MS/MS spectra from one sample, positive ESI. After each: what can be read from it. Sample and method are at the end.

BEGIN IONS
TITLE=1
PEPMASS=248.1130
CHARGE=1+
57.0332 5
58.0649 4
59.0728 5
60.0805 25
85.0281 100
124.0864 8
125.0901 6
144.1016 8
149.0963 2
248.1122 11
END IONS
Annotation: [M+H]+ of Malonylcarnitine (C10H17NO6); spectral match. C[N+](C)(C)CC(CC(=O)[O-])OC(=O)CC(=O)O. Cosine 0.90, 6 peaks. Observed at 534 s. Energy setting: 35.
Peak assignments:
57.0332 C3H5O+ (C7H13NO5 lost)
58.0649 C3H8N+ dimethyliminium
60.0805 C3H10N+ protonated trimethylamine
85.0281 C4H5O2+ acylcarnitine marker
144.1016 C7H14NO2+ (*C(CC(=O)[O-])C[N+](C)(C)C)
248.1122 C10H18NO6+ (precursor)

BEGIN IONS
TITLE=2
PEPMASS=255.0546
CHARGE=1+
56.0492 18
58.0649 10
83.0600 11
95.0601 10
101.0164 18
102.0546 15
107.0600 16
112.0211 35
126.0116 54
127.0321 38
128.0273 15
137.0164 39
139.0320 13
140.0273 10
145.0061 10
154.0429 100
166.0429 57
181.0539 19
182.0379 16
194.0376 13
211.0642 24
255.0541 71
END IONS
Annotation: Likely formula C9H10N4O3S ([M+H]+, ion C9H11N4O3S+). (p = 0.97). Observed at 545 s. Energy setting: 35.
Peak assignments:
56.0492 C3H6N+ (C6H5N3O3S lost)
58.0649 C3H8N+ (C6H3N3O3S lost)
83.0600 C4H7N2+ (C5H4N2O3S lost)
95.0601 C5H7N2+ (C4H4N2O3S lost)
101.0164 C3H5N2S+ (C6H6N2O3 lost)
102.0546 C4H8NO2+ (C5H3N3OS lost)
107.0600 C6H7N2+ (C3H4N2O3S lost)
112.0211 C5H6NS+ (C4H5N3O3 lost)
126.0116 C4H4N3S+ (C5H7NO3 lost)
127.0321 C5H7N2S+ (C4H4N2O3 lost)
128.0273 C4H6N3S+ (C5H5NO3 lost)
137.0164 C6H5N2S+ (C3H6N2O3 lost)
139.0320 C6H7N2S+ (C3H4N2O3 lost)
140.0273 C5H6N3S+ (C4H5NO3 lost)
145.0061 C4H5N2O2S+ (C5H6N2O lost)
154.0429 C6H8N3S+ (C3H3NO3 lost)
166.0429 C7H8N3S+ (C2H3NO3 lost)
181.0539 C7H9N4S+ (C2H2O3 lost)
182.0379 C7H8N3OS+ (C2H3NO2 lost)
194.0376 C8H8N3OS+ (CH3NO2 lost)
211.0642 C8H11N4OS+ (CO2 lost)
255.0541 C9H11N4O3S+ (precursor)

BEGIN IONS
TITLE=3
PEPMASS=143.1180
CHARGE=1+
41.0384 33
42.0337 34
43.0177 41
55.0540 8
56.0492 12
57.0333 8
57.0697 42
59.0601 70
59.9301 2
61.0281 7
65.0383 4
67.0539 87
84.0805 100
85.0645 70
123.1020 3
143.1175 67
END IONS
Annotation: Ion formula C7H15N2O+; adduct and structure open. Possibly formed in the source. (p = 0.99). Observed at 546 s. Energy setting: 35.
Peak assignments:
41.0384 C3H5+ (C4H10N2O lost)
42.0337 C2H4N+ (C5H11NO lost)
43.0177 C2H3O+ (C5H12N2 lost)
55.0540 C4H7+ (C3H8N2O lost)
56.0492 C3H6N+ (C4H9NO lost)
57.0333 C3H5O+ (C4H10N2 lost)
57.0697 C4H9+ (C3H6N2O lost)
59.0601 C2H7N2+ (C5H8O lost)
67.0539 C5H7+ (C2H8N2O lost)
84.0805 C5H10N+ (C2H5NO lost)
85.0645 C5H9O+ (C2H6N2 lost)
143.1175 C7H15N2O+ (precursor)

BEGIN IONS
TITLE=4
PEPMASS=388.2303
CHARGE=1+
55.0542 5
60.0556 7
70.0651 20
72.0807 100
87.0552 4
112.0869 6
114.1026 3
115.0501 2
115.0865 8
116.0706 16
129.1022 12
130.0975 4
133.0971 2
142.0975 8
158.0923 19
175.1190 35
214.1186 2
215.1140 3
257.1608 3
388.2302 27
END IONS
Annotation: Likely formula C15H29N7O5 ([M+H]+, ion C15H30N7O5+). (p = 0.99). Observed at 547 s. Energy setting: 35.
Peak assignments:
55.0542 C4H7+
70.0651 C4H8N+
72.0807 C4H10N+
112.0869 C5H10N3+
115.0865 C5H11N2O+
116.0706 C5H10NO2+
129.1022 C6H13N2O+
130.0975 C5H12N3O+
142.0975 C6H12N3O+
158.0923 C6H12N3O2+
175.1190 C6H15N4O2+
388.2302 C15H30N7O5+ (precursor)

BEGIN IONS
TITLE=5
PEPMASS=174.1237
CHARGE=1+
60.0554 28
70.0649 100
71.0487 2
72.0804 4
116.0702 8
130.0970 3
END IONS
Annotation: Likely formula C7H15N3O2 ([M+H]+, ion C7H16N3O2+). Likely class: Carboxylic acids and derivatives. (p = 0.94). Observed at 554 s. Energy setting: 35.
Peak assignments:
70.0649 C4H8N+ (C3H8N2O2 lost)
116.0702 C5H10NO2+ (C2H6N2 lost)
Candidates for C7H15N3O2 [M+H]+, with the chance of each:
NIO, CC(=N)NCCCC(N)C(=O)O (26%)
something else (74%)

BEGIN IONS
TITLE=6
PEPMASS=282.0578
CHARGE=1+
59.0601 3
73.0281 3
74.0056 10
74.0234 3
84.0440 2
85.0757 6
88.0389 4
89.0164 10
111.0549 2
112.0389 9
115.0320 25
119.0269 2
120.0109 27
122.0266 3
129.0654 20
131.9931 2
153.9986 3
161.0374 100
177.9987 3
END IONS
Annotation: Likely formula C8H15N3O4S2 ([M+H]+, ion C8H16N3O4S2+). (p = 0.99). Observed at 554 s. Energy setting: 35.
Peak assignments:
74.0056 C2H4NS+
85.0757 C4H9N2+ (C4H7NO4S2 lost)
89.0164 C2H5N2S+ (C6H11NO4S lost)
112.0389 C5H6NO2+ (C3H10N2O2S2 lost)
115.0320 C4H7N2S+ (C4H9NO4S lost)
120.0109 C3H6NO2S+ (C5H10N2O2S lost)
129.0654 C5H9N2O2+ (C3H7NO2S2 lost)
161.0374 C5H9N2O2S+ (C3H7NO2S lost)
Candidates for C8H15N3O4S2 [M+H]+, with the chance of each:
CC(N)=NC(CSSCC(N)C(=O)O)C(=O)O (in silico) (18%)
NC=CC(N)(CSSCC(N)C(=O)O)C(=O)O (6%)
something else (76%)

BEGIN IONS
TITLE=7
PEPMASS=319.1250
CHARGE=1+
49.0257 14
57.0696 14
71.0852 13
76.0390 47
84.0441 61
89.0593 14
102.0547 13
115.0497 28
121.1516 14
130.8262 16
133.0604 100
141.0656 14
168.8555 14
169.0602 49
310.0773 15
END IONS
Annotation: Likely formula C11H18N4O7 ([M+H]+, ion C11H19N4O7+). (p = 0.97). Observed at 554 s. Energy setting: 35.
Peak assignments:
57.0696 C4H9+
71.0852 C5H11+
76.0390 C2H6NO2+
84.0441 C4H6NO+
89.0593 C4H9O2+
102.0547 C4H8NO2+
115.0497 C4H7N2O2+
133.0604 C4H9N2O3+ (C7H10N2O4 lost)
141.0656 C6H9N2O2+ (C5H10N2O5 lost)
169.0602 C7H9N2O3+ (C4H10N2O4 lost)
Candidates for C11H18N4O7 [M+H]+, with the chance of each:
NC(CCC(=O)O)C(=O)NCC(=O)NCC(=O)NCC(=O)O (in silico) (21%)
something else (79%)

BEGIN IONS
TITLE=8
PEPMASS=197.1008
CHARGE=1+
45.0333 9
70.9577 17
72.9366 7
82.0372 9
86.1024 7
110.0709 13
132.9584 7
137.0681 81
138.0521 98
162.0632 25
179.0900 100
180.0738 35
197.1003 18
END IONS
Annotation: [M+Na]+, C6H14N4O2, N=C(N)NCCCC(N)C(=O)O, Arginine [level 2]. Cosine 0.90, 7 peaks. Observed at 555 s. Energy setting: 35.
Peak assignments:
110.0709 C5H8N3+ (CH6NNaO2 lost)
137.0681 C5H10N2NaO+ (CH4N2O lost)
138.0521 C5H9NNaO2+ (CH5N3 lost)
179.0900 C6H12N4NaO+ (H2O lost)
180.0738 C6H11N3NaO2+ (NH3 lost)
197.1003 C6H14N4NaO2+ (precursor)

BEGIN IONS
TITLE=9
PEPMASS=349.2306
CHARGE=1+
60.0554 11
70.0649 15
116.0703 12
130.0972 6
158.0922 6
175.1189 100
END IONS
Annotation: Ion formula C12H29N8O4+; adduct and structure open. (p = 0.99). Observed at 555 s. Energy setting: 35.
Peak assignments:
70.0649 C4H8N+
116.0703 C5H10NO2+
130.0972 C5H12N3O+
158.0922 C6H12N3O2+ (C6H17N5O2 lost)
175.1189 C6H15N4O2+ (C6H14N4O2 lost)

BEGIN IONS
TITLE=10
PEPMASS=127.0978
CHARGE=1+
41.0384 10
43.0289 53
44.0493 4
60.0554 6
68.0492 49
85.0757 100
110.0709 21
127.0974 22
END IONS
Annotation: Likely formula C5H10N4 ([M+H]+, ion C5H11N4+). (p = 0.98). Observed at 555 s. Energy setting: 35.
Peak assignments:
41.0384 C3H5+ (C2H6N4 lost)
44.0493 C2H6N+ (C3H5N3 lost)
68.0492 C4H6N+ (CH5N3 lost)
85.0757 C4H9N2+ (CH2N2 lost)
110.0709 C5H8N3+ (NH3 lost)
127.0974 C5H11N4+ (precursor)
Candidates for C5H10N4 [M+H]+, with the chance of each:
2-(3-cyanopropyl)guanidine, N#CCCCN=C(N)N (50%)
CC1CC=NN1C(=N)N (in silico) (3%)
something else (47%)

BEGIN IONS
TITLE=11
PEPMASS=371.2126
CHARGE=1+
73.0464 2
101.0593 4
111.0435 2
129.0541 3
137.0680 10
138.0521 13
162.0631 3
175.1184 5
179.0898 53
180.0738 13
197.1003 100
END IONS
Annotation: Ion formula C12H28N8NaO4+; adduct and structure open. (p = 0.98). Observed at 556 s. Energy setting: 35.
Peak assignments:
137.0680 C5H10N2NaO+
175.1184 C6H15N4O2+ (C6H13N4NaO2 lost)
179.0898 C6H12N4NaO+ (C6H16N4O3 lost)
180.0738 C6H11N3NaO2+ (C6H17N5O2 lost)
197.1003 C6H14N4NaO2+ (C6H14N4O2 lost)

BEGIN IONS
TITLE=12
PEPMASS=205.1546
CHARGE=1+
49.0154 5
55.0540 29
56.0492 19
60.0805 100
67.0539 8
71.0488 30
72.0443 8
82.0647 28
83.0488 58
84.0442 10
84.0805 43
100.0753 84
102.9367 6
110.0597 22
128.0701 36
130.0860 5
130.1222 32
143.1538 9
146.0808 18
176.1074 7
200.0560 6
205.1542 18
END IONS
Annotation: Ion formula C9H21N2O3+; adduct and structure open. Likely class: Carboxylic acids and derivatives. (p = 1.00). Observed at 561 s. Energy setting: 35.
Peak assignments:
55.0540 C4H7+ (C5H14N2O3 lost)
56.0492 C3H6N+ (C6H15NO3 lost)
60.0805 C3H10N+ (C6H11NO3 lost)
67.0539 C5H7+ (C4H14N2O3 lost)
71.0488 C4H7O+ (C5H14N2O2 lost)
72.0443 C3H6NO+ (C6H15NO2 lost)
82.0647 C5H8N+ (C4H13NO3 lost)
83.0488 C5H7O+ (C4H14N2O2 lost)
84.0442 C4H6NO+ (C5H15NO2 lost)
84.0805 C5H10N+ (C4H11NO3 lost)
100.0753 C5H10NO+ (C4H11NO2 lost)
110.0597 C6H8NO+ (C3H13NO2 lost)
128.0701 C6H10NO2+ (C3H11NO lost)
130.0860 C6H12NO2+ (C3H9NO lost)
130.1222 C7H16NO+ (C2H5NO2 lost)
143.1538 C8H19N2+ (CH2O3 lost)
146.0808 C6H12NO3+ (C3H9N lost)
205.1542 C9H21N2O3+ (precursor)
Candidates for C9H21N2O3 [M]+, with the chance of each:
3-Hydroxy-N6,N6,N6-trimethyl-lysine, C[N+](C)(C)CCCC(O)C(N)C(=O)O (30%)
something else (70%)

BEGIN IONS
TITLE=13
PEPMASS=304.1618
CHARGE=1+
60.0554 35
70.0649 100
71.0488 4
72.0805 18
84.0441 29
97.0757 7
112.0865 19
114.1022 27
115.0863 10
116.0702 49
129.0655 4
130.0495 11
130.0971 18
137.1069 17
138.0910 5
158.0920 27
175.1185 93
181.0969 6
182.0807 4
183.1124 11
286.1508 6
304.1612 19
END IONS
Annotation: Likely formula C11H21N5O5 ([M+H]+, ion C11H22N5O5+). (p = 0.98). Observed at 562 s. Energy setting: 35.
Peak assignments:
70.0649 C4H8N+
71.0488 C4H7O+
72.0805 C4H10N+
84.0441 C4H6NO+
97.0757 C5H9N2+
112.0865 C5H10N3+ (C6H12N2O5 lost)
114.1022 C5H12N3+ (C6H10N2O5 lost)
115.0863 C5H11N2O+ (C6H11N3O4 lost)
116.0702 C5H10NO2+ (C6H12N4O3 lost)
129.0655 C5H9N2O2+ (C6H13N3O3 lost)
130.0495 C5H8NO3+ (C6H14N4O2 lost)
130.0971 C5H12N3O+ (C6H10N2O4 lost)
137.1069 C8H13N2+ (C3H9N3O5 lost)
138.0910 C8H12NO+ (C3H10N4O4 lost)
158.0920 C6H12N3O2+ (C5H10N2O3 lost)
175.1185 C6H15N4O2+ (C5H7NO3 lost)
181.0969 C9H13N2O2+ (C2H9N3O3 lost)
182.0807 C9H12NO3+ (C2H10N4O2 lost)
183.1124 C9H15N2O2+ (C2H7N3O3 lost)
286.1508 C11H20N5O4+ (H2O lost)
304.1612 C11H22N5O5+ (precursor)
Candidates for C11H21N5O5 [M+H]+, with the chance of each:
gamma-Glutamylarginine, N=C(N)NCCCC(NC(=O)CCC(N)C(=O)O)C(=O)O (45%)
something else (55%)

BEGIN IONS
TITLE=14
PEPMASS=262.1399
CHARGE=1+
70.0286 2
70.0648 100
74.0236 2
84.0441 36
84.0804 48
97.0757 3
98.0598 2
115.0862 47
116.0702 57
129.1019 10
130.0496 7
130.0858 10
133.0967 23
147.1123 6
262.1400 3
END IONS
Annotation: Likely formula C10H19N3O5 ([M+H]+, ion C10H20N3O5+). (p = 0.97). Observed at 565 s. Energy setting: 35.
Peak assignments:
70.0648 C4H8N+ (C6H12N2O5 lost)
84.0441 C4H6NO+ (C6H14N2O4 lost)
84.0804 C5H10N+ (C5H10N2O5 lost)
115.0862 C5H11N2O+ (C5H9NO4 lost)
116.0702 C5H10NO2+ (C5H10N2O3 lost)
129.1019 C6H13N2O+ (C4H7NO4 lost)
130.0496 C5H8NO3+ (C5H12N2O2 lost)
130.0858 C6H12NO2+ (C4H8N2O3 lost)
133.0967 C5H13N2O2+ (C5H7NO3 lost)
147.1123 C6H15N2O2+ (C4H5NO3 lost)
262.1400 C10H20N3O5+ (precursor)
Candidates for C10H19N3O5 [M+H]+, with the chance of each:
N5-((S)-4-Amino-1-carboxybutyl)-glutamine, NCCCC(NC(=O)CCC(N)C(=O)O)C(=O)O (17%)
something else (83%)

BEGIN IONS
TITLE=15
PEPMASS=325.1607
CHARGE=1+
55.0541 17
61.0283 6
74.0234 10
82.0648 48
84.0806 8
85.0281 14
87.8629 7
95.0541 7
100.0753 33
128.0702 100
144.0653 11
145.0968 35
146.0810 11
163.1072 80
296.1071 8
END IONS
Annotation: Likely formula C12H24N2O8 ([M+H]+, ion C12H25N2O8+). (p = 0.98). Observed at 578 s. Energy setting: 35.
Peak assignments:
55.0541 C4H7+
61.0283 C2H5O2+
74.0234 C2H4NO2+
82.0648 C5H8N+
84.0806 C5H10N+
85.0281 C4H5O2+
100.0753 C5H10NO+
128.0702 C6H10NO2+ (C6H15NO6 lost)
144.0653 C6H10NO3+ (C6H15NO5 lost)
145.0968 C6H13N2O2+ (C6H12O6 lost)
146.0810 C6H12NO3+ (C6H13NO5 lost)
163.1072 C6H15N2O3+ (C6H10O5 lost)
Candidates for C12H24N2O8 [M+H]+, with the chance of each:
5-(beta-galactosyloxy)-lysine, NCC(CCC(N)C(=O)O)OC1OC(CO)C(O)C(O)C1O (45%)
something else (55%)

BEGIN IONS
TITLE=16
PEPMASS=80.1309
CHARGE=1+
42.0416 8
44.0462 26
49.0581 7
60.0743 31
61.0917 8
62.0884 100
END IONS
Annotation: Unknown. Observed at 591 s. Energy setting: 35.

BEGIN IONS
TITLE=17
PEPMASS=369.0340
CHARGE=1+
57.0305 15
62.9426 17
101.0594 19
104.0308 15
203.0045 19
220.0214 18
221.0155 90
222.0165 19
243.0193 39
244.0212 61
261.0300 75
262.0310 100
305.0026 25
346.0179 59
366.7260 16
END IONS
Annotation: Unassigned. Observed at 592 s. Energy setting: 35.

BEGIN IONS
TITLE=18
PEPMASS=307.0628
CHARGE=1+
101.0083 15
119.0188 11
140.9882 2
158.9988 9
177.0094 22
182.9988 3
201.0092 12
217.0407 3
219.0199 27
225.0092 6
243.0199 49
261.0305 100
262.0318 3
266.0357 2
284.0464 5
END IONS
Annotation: Unknown. Observed at 593 s. Energy setting: 35.

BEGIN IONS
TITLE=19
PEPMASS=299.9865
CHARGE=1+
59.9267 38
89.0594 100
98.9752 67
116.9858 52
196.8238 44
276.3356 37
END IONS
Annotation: Unassigned. Observed at 599 s. Energy setting: 35.

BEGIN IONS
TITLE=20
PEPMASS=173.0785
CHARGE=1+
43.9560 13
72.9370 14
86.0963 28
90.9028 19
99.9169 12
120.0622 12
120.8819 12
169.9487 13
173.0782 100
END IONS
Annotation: No confident match or formula. Observed at 606 s. Energy setting: 35.

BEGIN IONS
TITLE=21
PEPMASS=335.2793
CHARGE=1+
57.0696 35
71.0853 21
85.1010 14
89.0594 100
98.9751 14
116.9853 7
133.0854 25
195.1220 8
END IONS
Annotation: Ion formula C18H39O5+; adduct and structure open. Likely class: Organooxygen compounds. (p = 1.00). Observed at 695 s. Energy setting: 35.
Peak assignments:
57.0696 C4H9+
71.0853 C5H11+
85.1010 C6H13+
195.1220 C8H19O5+ (C10H20 lost)

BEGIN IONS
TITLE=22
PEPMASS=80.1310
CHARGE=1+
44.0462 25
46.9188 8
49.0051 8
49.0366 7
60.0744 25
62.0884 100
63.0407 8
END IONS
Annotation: No annotation. Observed at 696 s. Energy setting: 35.

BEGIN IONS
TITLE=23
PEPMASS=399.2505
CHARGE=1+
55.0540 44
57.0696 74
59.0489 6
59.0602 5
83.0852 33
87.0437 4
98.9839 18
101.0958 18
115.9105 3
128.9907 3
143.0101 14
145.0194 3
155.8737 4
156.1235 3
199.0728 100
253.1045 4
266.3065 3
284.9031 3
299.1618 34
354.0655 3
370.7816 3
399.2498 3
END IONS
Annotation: Ion formula C18H40O7P+; adduct and structure open. (p = 1.00). Observed at 798 s. Energy setting: 35.
Peak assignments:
55.0540 C4H7+
57.0696 C4H9+
59.0489 C3H7O+
83.0852 C6H11+
87.0437 C4H7O2+
98.9839 H4O4P+
101.0958 C6H13O+
143.0101 C2H8O5P+
199.0728 C6H16O5P+
399.2498 C18H40O7P+ (precursor)

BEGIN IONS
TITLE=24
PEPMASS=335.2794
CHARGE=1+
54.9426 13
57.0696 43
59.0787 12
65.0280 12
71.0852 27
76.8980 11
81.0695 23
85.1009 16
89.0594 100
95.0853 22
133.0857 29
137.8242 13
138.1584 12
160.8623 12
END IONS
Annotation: Likely formula C18H38O5 ([M+H]+, ion C18H39O5+). (p = 0.91). Observed at 837 s. Energy setting: 35.
Peak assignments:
57.0696 C4H9+
71.0852 C5H11+
81.0695 C6H9+
85.1009 C6H13+
95.0853 C7H11+
Candidates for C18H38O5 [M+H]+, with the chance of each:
2-[2-[2-(2-decoxyethoxy)ethoxy]ethoxy]ethanol, CCCCCCCCCCOCCOCCOCCOCCO (63%)
something else (37%)

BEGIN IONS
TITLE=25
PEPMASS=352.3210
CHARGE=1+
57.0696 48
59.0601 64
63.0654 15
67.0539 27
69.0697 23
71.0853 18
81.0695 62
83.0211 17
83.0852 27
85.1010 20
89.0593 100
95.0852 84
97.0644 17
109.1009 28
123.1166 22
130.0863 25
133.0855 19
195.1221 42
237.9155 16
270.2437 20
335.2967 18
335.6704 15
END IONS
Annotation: Ion formula C22H42NO2+; adduct and structure open. (p = 1.00). Observed at 870 s. Energy setting: 35.
Peak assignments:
57.0696 C4H9+
67.0539 C5H7+
69.0697 C5H9+
71.0853 C5H11+
81.0695 C6H9+
83.0852 C6H11+
85.1010 C6H13+
95.0852 C7H11+
97.0644 C6H9O+
109.1009 C8H13+
123.1166 C9H15+

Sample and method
Source: Homo sapiens
MS platform: Thermo Orbitrap Fusion Lumos Tribrid
Sample: time: day 28 after CAR T infusion; treatment: CD19 CAR T cell therapy; method: HILIC positive; clinical group: leukemia, long-term responder to CD19 CAR T therapy; material: bone marrow serum; outcome: Long-term responders
Dataset: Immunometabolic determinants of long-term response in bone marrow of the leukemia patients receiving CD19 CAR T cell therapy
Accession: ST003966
